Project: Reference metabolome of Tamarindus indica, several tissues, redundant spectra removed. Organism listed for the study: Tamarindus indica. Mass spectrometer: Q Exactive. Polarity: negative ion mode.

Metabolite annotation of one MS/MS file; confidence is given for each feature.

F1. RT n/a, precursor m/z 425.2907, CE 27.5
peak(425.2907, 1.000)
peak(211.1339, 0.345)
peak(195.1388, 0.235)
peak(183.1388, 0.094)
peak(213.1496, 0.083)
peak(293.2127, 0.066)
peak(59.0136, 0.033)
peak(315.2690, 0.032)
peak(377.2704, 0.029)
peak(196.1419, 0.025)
The ion is C24H41O6-. Confidence 0.99.
Assigned peaks: 59.0136 C2H3O2-; 183.1388 C11H19O2-; 195.1388 C12H19O2-; 211.1339 C12H19O3-; 213.1496 C12H21O3-; 293.2127 C18H29O3-; 315.2690 C22H35O-; 377.2704 C23H37O4- (CH4O2 lost); 425.2907 precursor

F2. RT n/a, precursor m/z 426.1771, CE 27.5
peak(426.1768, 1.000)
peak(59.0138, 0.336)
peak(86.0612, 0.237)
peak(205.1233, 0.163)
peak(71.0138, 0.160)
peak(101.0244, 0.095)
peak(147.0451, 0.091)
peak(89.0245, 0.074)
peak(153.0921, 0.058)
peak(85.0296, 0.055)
C20H28NO9-; most likely C20H29NO9 as [M-H]-. No structure assigned. Confidence 0.94.
Assigned peaks: 59.0138 C2H3O2-; 71.0138 C3H3O2-; 85.0296 C4H5O2-; 86.0612 C4H8NO-; 89.0245 C3H5O3-; 101.0244 C4H5O3-; 147.0451 C9H7O2-; 153.0921 C9H13O2-; 205.1233 C13H17O2-; 426.1768 precursor

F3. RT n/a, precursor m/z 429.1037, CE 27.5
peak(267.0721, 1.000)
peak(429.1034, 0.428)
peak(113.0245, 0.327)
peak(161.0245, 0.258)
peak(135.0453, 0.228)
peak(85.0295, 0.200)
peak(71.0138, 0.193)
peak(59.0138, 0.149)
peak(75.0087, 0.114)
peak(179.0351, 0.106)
The ion is C18H21O12-. Confidence 1.00.
Assigned peaks: 59.0138 C2H3O2-; 71.0138 C3H3O2-; 75.0087 C2H3O3-; 85.0295 C4H5O2-; 113.0245 C5H5O3-; 135.0453 C8H7O2-; 161.0245 C9H5O3-; 179.0351 C9H7O4-; 267.0721 C9H15O9-; 429.1034 precursor

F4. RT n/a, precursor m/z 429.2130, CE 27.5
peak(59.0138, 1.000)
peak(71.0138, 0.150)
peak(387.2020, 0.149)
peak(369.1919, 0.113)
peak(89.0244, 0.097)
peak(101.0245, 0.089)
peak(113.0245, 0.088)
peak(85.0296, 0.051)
The ion is C21H33O9-. Confidence 1.00.
Assigned peaks: 59.0138 C2H3O2-; 71.0138 C3H3O2-; 85.0296 C4H5O2-; 89.0244 C3H5O3-; 101.0245 C4H5O3-; 113.0245 C5H5O3-; 369.1919 C19H29O7- (C2H4O2 lost); 387.2020 C19H31O8- (C2H2O lost)

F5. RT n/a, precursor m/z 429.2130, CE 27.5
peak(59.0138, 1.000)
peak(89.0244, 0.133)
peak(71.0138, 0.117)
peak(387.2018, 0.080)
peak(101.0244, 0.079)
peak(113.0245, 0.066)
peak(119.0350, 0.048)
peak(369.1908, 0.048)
The ion is C21H33O9-. Confidence 1.00.
Assigned peaks: 59.0138 C2H3O2-; 71.0138 C3H3O2-; 89.0244 C3H5O3-; 101.0244 C4H5O3-; 113.0245 C5H5O3-; 119.0350 C4H7O4-

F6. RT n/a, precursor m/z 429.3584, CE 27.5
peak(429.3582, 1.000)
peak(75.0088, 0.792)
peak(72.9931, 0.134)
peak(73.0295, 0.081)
Ion formula probably C25H49O5-. Confidence 0.76.
Assigned peaks: 72.9931 C2HO3-; 73.0295 C3H5O2-; 75.0088 C2H3O3-; 429.3582 precursor

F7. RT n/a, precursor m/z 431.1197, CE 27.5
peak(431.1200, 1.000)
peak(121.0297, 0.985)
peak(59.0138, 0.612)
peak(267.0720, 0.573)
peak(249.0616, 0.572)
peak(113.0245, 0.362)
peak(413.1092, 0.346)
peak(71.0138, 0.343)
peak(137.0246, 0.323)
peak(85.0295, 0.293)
C18H23O12-; most likely C18H24O12 as [M-H]-. No structure assigned. Class: Organooxygen compounds. Confidence 0.99.
Assigned peaks: 59.0138 C2H3O2-; 71.0138 C3H3O2-; 85.0295 C4H5O2-; 113.0245 C5H5O3-; 121.0297 C7H5O2-; 137.0246 C7H5O3-; 249.0616 C9H13O8-; 267.0720 C9H15O9-; 413.1092 C18H21O11- (H2O lost); 431.1200 precursor

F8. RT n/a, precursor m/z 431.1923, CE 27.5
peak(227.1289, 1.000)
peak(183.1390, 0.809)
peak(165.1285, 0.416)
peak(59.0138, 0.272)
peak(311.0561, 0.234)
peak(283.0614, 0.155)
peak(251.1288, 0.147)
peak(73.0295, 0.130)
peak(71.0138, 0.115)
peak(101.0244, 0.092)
C20H31O10-; most likely C20H32O10 as [M-H]-. No structure assigned. Confidence 0.99.
Assigned peaks: 59.0138 C2H3O2-; 71.0138 C3H3O2-; 73.0295 C3H5O2-; 101.0244 C4H5O3-; 165.1285 C11H17O-; 183.1390 C11H19O2-; 227.1289 C12H19O4-; 251.1288 C14H19O4-
